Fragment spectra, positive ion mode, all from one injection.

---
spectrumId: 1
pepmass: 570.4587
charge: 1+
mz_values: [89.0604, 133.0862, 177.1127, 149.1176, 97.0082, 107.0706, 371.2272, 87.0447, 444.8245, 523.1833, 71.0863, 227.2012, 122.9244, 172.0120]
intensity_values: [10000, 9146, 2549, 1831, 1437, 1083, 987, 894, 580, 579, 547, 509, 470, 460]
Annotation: Ion C29H64NO9+, likely [M+NH4]+ of C29H60O9; structure open. Class: Organooxygen compounds. (p = 0.92). Elutes at 1076 s. CE 27.5.
Candidates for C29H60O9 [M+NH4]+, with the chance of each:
  0.26 CCCCCCCCCCCC(C)OCCOCCOCCOCCOCCOCCOCCOCCO
  0.14 CCCCCCCCCCCCCOCCOCCOCCOCCOCCOCCOCCOCCO
  0.04 CCCCCCCCCCC(CC)OCCOCCOCCOCCOCCOCCOCCOCCO (in silico)
  0.03 CCCCCCC(CCCCCC)OCCOCCOCCOCCOCCOCCOCCOCCO (in silico)
  0.53 not listed
Peak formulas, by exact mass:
  71.0863 = C5H11+
  87.0447 = C4H7O2+
  89.0604 = C4H9O2+
  107.0706 = C4H11O3+
  133.0862 = C6H13O3+
  149.1176 = C7H17O3+
  177.1127 = C8H17O4+
  227.2012 = C14H27O2+

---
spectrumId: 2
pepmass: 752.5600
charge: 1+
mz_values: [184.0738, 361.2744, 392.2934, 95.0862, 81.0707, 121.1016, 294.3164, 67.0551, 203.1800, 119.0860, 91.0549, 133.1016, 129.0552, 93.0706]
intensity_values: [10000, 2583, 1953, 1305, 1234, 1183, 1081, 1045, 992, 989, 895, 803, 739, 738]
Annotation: Ion formula C43H79NO7P+; adduct and structure open. Class: Glycerophospholipids. (p = 1.00). Elutes at 729 s. CE 27.5.
Peak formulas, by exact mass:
  67.0551 = C5H7+
  81.0707 = C6H9+
  91.0549 = C7H7+
  93.0706 = C7H9+
  95.0862 = C7H11+
  119.0860 = C9H11+
  121.1016 = C9H13+
  129.0552 = C6H9O3+
  133.1016 = C10H13+
  184.0738 = C5H15NO4P+
  203.1800 = C15H23+
  294.3164 = C20H40N+
  361.2744 = C23H37O3+
  392.2934 = C20H43NO4P+

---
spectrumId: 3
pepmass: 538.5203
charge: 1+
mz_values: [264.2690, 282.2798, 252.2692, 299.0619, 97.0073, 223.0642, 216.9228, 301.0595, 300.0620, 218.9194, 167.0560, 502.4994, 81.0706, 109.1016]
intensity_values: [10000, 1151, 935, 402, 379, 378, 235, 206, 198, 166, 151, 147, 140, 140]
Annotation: Head-group and chain ions give ceramide: Cer 18:1;O2/16:0, C34H67NO3, [M+H]+. Elutes at 678 s. CE 27.5.
Peak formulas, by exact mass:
  252.2692 = C17H34N+
  264.2690 = C18H34N+
  282.2798 = C18H36NO+

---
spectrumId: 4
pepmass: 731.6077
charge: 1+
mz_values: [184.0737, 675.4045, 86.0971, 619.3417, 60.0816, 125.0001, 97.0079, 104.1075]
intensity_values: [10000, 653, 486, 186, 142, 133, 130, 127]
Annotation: Fragments are those of a sphingomyelin. Mass fits SM 36:1;O2, C41H83N2O6P, as [M+H]+. Elutes at 684 s. CE 27.5.
Peak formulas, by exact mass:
  86.0971 = C5H12N+
  184.0737 = C5H15NO4P+

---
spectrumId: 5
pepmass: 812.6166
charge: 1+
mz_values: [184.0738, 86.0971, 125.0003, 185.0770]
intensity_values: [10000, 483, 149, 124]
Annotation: Lipid PC 38:3 (C46H86NO8P, [M+H]+); chains and positions are not fixed. (p = 0.96). Elutes at 720 s. CE 27.5.
Peak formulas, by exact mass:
  86.0971 = C5H12N+
  184.0738 = C5H15NO4P+

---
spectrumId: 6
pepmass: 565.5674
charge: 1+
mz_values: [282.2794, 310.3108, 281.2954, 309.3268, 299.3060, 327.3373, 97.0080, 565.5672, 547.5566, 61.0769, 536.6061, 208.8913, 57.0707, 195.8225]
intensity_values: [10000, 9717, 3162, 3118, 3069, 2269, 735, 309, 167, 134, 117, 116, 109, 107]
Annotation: Ion formula C36H73N2O2+; adduct and structure open. Class: Fatty Acyls. (p = 1.00). Elutes at 899 s. CE 27.5.
Peak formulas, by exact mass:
  281.2954 = C18H37N2+
  282.2794 = C18H36NO+
  299.3060 = C18H39N2O+
  309.3268 = C20H41N2+
  310.3108 = C20H40NO+
  327.3373 = C20H43N2O+
  565.5672 = C36H73N2O2+ precursor

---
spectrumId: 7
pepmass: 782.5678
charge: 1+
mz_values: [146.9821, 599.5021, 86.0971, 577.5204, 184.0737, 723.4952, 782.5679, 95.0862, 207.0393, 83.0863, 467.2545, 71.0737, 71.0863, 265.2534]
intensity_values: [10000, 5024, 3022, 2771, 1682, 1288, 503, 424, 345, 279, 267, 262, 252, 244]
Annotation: Lipid PC 34:1 (C42H82NO8P, [M+Na]+); chains and positions are not fixed. (p = 0.92). Elutes at 680 s. CE 27.5.
Peak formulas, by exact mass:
  86.0971 = C5H12N+
  95.0862 = C7H11+
  146.9821 = C2H5NaO4P+
  577.5204 = C37H69O4+
  599.5021 = C37H68NaO4+
  723.4952 = C39H73NaO8P+ loss of C3H9N
  782.5679 = C42H82NNaO8P+ precursor

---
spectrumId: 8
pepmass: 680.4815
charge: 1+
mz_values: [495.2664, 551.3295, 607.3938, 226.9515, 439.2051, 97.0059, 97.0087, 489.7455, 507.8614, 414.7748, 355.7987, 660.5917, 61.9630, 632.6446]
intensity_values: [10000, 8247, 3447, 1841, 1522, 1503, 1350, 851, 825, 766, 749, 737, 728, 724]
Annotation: Ion formula C42H67NO4P+; adduct and structure open. This ion alone may not settle the call. (p = 0.96). Elutes at 823 s. CE 27.5.
Peak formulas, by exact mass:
  97.0059 = CH6O3P+
  439.2051 = C26H32O4P+
  495.2664 = C30H40O4P+
  551.3295 = C34H48O4P+
  607.3938 = C38H56O4P+ loss of C4H11N

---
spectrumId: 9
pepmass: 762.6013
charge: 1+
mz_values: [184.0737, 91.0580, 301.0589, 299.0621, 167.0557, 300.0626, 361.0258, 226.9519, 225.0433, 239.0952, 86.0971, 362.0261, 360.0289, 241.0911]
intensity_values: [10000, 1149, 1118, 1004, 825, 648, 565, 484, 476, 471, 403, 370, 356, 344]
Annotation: Lipid PC 34:0 (C42H84NO8P, [M+H]+); chains and positions are not fixed. (p = 0.91). Elutes at 793 s. CE 27.5.
Peak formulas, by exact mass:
  86.0971 = C5H12N+
  184.0737 = C5H15NO4P+

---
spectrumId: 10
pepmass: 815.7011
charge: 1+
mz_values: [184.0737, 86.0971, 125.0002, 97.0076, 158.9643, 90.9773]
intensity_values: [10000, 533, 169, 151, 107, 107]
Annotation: Lipid: SM 42:1;O2 (C47H95N2O6P, [M+H]+). Elutes at 964 s. CE 27.5.
Peak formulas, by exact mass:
  86.0971 = C5H12N+
  184.0737 = C5H15NO4P+

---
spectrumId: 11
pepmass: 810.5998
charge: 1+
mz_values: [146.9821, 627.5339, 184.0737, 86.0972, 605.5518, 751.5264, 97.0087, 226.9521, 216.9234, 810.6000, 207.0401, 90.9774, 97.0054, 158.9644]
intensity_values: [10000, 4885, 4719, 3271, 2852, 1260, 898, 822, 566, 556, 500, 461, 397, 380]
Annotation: Lipid PC 36:1 (C44H86NO8P, [M+Na]+); chains and positions are not fixed. This ion alone may not settle the call. (p = 0.92). Elutes at 775 s. CE 27.5.
Peak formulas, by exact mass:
  86.0972 = C5H12N+
  146.9821 = C2H5NaO4P+
  207.0401 = C5H13NaO5P+
  605.5518 = C39H73O4+
  627.5339 = C39H72NaO4+
  751.5264 = C41H77NaO8P+ loss of C3H9N
  810.6000 = C44H86NNaO8P+ precursor

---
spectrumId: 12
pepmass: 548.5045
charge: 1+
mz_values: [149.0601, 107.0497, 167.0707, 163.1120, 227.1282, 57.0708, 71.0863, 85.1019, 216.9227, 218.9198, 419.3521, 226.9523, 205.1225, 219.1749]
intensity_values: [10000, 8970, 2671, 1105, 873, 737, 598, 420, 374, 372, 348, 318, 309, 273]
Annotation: Ion formula C35H66NO3+; adduct and structure open. Class: Fatty Acyls. (p = 0.99). Elutes at 1416 s. CE 27.5.
Peak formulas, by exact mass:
  57.0708 = C4H9+
  71.0863 = C5H11+
  85.1019 = C6H13+
  107.0497 = C7H7O+
  149.0601 = C9H9O2+
  163.1120 = C11H15O+
  167.0707 = C9H11O3+

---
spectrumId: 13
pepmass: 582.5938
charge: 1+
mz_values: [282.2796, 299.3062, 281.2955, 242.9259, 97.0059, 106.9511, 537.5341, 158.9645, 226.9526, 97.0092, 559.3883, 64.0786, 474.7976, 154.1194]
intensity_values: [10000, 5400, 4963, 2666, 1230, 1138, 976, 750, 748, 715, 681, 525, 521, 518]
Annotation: Ion formula C36H76N3O2+; adduct and structure open. This ion alone may not settle the call. (p = 0.97). Elutes at 796 s. CE 27.5.
Peak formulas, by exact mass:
  281.2955 = C18H37N2+
  282.2796 = C18H36NO+
  299.3062 = C18H39N2O+

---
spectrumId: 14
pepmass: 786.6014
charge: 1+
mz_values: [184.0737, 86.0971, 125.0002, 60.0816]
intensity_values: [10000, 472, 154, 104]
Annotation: Ion formula C44H85NO8P+; adduct and structure open. Class: Glycerophospholipids. (p = 1.00). Elutes at 671 s. CE 27.5.
Peak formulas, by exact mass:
  86.0971 = C5H12N+
  184.0737 = C5H15NO4P+

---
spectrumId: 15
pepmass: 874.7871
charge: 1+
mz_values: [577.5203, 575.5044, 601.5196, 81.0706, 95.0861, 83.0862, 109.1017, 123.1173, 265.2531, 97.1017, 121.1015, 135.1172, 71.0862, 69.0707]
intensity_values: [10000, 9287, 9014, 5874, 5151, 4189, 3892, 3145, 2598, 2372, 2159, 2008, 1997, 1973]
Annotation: triacylglycerol; TG 52:3; C55H100O6; [M+NH4]+. Only the total of carbons and double bonds is known. Elutes at 1246 s. CE 27.5.
Peak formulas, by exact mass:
  69.0707 = C5H9+
  71.0862 = C5H11+
  81.0706 = C6H9+
  83.0862 = C6H11+
  95.0861 = C7H11+
  97.1017 = C7H13+
  109.1017 = C8H13+
  121.1015 = C9H13+
  123.1173 = C9H15+
  135.1172 = C10H15+
  265.2531 = C18H33O+
  575.5044 = C37H67O4+
  577.5203 = C37H69O4+
  601.5196 = C39H69O4+

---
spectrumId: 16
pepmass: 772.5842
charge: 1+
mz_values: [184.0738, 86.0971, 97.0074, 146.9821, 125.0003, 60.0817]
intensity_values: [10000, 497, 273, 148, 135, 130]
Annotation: Ion formula C43H83NO8P+; adduct and structure open. Class: Glycerophospholipids. (p = 1.00). Elutes at 637 s. CE 27.5.
Peak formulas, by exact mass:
  86.0971 = C5H12N+
  184.0738 = C5H15NO4P+

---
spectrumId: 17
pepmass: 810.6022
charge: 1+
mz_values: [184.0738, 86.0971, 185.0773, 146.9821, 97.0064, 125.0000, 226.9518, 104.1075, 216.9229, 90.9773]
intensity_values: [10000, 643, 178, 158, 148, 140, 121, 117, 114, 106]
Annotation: Fragments are those of a phosphatidylcholine. Mass fits PC 38:4, C46H84NO8P, as [M+H]+. Sum composition; the individual chains are not resolved. Elutes at 654 s. CE 27.5.
Peak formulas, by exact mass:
  86.0971 = C5H12N+
  184.0738 = C5H15NO4P+

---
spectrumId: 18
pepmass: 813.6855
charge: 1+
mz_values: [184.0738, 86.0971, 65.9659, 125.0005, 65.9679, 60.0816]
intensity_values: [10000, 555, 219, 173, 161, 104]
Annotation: [M+H]+ of SM 42:2;O2, C47H93N2O6P (rule-based lipid annotation). Elutes at 851 s. CE 27.5.
Peak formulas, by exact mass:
  86.0971 = C5H12N+
  184.0738 = C5H15NO4P+

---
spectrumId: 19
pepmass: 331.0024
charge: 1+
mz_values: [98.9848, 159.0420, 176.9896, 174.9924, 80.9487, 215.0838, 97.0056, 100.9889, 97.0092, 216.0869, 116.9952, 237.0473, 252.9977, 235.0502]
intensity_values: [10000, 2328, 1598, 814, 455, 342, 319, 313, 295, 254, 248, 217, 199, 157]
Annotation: Not annotated. Elutes at 965 s. CE 27.5.

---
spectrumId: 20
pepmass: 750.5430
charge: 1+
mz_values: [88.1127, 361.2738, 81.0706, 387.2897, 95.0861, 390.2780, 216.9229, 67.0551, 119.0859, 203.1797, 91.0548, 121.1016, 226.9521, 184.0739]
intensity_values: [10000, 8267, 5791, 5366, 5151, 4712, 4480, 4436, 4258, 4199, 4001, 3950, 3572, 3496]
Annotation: Ion formula C43H77NO7P+; adduct and structure open. Class: Glycerophospholipids. (p = 0.91). Elutes at 640 s. CE 27.5.
Peak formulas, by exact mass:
  67.0551 = C5H7+
  81.0706 = C6H9+
  88.1127 = C5H14N+
  91.0548 = C7H7+
  95.0861 = C7H11+
  119.0859 = C9H11+
  121.1016 = C9H13+
  184.0739 = C5H15NO4P+
  203.1797 = C15H23+
  361.2738 = C23H37O3+
  387.2897 = C25H39O3+
  390.2780 = C20H41NO4P+

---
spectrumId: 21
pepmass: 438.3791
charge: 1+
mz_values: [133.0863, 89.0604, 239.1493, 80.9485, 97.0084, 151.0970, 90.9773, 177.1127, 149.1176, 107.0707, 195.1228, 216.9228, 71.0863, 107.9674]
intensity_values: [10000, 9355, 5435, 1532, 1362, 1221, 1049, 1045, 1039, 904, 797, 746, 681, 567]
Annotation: Ion C23H52NO6+, likely [M+NH4]+ of C23H48O6; structure open. Class: Organooxygen compounds. (p = 0.90). Elutes at 652 s. CE 27.5.
Candidates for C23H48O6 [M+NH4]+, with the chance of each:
  0.30 2-[2-[2-[2-(2-tridecoxyethoxy)ethoxy]ethoxy]ethoxy]ethanol, CCCCCCCCCCCCCOCCOCCOCCOCCOCCO
  0.07 CCCCCCCCCCCC(C)OCCOCCOCCOCCOCCO (in silico)
  0.63 not listed
Peak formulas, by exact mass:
  71.0863 = C5H11+
  107.0707 = C4H11O3+
  149.1176 = C7H17O3+
  151.0970 = C6H15O4+
  195.1228 = C8H19O5+
  239.1493 = C10H23O6+

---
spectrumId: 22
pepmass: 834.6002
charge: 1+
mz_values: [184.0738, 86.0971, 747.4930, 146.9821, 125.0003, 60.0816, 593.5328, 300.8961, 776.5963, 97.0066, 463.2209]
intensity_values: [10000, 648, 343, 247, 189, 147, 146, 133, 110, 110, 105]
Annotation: Lipid PC 40:6 (C48H84NO8P, [M+H]+); chains and positions are not fixed. (p = 0.96). Elutes at 657 s. CE 27.5.
Peak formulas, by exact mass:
  86.0971 = C5H12N+
  184.0738 = C5H15NO4P+

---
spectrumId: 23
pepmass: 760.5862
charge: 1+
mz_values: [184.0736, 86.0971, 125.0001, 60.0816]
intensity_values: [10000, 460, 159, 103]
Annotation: Ion C42H83NO8P+, likely [M+H]+ of C42H82NO8P; structure open. Class: Glycerophospholipids. (p = 0.94). Elutes at 685 s. CE 27.5.
Peak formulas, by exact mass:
  86.0971 = C5H12N+
  184.0736 = C5H15NO4P+

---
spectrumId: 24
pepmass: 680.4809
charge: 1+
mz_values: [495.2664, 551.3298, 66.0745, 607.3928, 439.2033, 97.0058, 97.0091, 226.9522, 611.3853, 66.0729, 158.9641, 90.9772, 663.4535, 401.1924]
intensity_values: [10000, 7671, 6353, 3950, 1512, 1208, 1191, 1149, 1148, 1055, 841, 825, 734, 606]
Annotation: Ion formula C42H67NO4P+; adduct and structure open. This ion alone may not settle the call. (p = 0.97). Elutes at 788 s. CE 27.5.
Peak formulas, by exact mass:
  97.0058 = CH6O3P+
  439.2033 = C26H32O4P+
  495.2664 = C30H40O4P+
  551.3298 = C34H48O4P+
  607.3928 = C38H56O4P+ loss of C4H11N
  663.4535 = C42H64O4P+ loss of NH3

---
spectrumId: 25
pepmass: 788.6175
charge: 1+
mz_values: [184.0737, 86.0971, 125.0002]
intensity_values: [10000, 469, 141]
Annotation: Ion C44H87NO8P+, likely [M+H]+ of C44H86NO8P; structure open. Class: Glycerophospholipids. (p = 0.99). Elutes at 779 s. CE 27.5.
Peak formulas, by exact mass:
  86.0971 = C5H12N+
  184.0737 = C5H15NO4P+

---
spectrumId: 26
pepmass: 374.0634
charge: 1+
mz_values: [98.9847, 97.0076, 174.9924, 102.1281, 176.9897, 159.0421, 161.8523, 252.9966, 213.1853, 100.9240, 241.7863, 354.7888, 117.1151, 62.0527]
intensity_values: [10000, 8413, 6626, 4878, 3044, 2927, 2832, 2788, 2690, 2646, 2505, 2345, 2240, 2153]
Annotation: Unassigned. Elutes at 842 s. CE 27.5.

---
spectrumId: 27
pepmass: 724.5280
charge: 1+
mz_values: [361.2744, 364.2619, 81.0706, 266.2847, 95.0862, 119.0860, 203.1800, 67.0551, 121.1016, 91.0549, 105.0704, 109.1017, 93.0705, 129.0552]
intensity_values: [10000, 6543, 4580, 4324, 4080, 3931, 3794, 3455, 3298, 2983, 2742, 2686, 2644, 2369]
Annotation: Ion formula C41H75NO7P+; adduct and structure open. Class: Glycerophospholipids. (p = 1.00). Elutes at 643 s. CE 27.5.
Peak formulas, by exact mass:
  67.0551 = C5H7+
  81.0706 = C6H9+
  91.0549 = C7H7+
  93.0705 = C7H9+
  95.0862 = C7H11+
  105.0704 = C8H9+
  109.1017 = C8H13+
  119.0860 = C9H11+
  121.1016 = C9H13+
  129.0552 = C6H9O3+
  203.1800 = C15H23+
  266.2847 = C18H36N+
  361.2744 = C23H37O3+
  364.2619 = C18H39NO4P+

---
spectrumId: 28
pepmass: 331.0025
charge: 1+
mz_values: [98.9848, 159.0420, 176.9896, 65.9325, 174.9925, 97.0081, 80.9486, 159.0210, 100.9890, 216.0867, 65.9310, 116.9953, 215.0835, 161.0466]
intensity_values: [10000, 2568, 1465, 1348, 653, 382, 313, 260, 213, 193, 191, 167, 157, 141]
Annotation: No annotation. Elutes at 827 s. CE 27.5.

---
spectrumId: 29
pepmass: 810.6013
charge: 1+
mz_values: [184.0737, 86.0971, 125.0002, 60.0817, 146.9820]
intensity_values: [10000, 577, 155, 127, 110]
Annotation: phosphatidylcholine; PC 38:4; C46H84NO8P; [M+H]+. Elutes at 687 s. CE 27.5.
Peak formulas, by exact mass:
  86.0971 = C5H12N+
  184.0737 = C5H15NO4P+

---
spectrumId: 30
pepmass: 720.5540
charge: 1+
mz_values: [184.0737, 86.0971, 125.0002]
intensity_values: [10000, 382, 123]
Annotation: Ion formula C39H79NO8P+; adduct and structure open. Class: Glycerophospholipids. (p = 1.00). Elutes at 643 s. CE 27.5.
Peak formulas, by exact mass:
  184.0737 = C5H15NO4P+

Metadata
Source: Homo sapiens
Instrument: Thermo Q Exactive Orbitrap
Extract: ACN phase
Material: Adipocyte spheroids
Treatment: adipogenic differentiation cocktail
Strain: TERT-hWA
Method: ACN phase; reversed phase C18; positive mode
Time: day 0
Title: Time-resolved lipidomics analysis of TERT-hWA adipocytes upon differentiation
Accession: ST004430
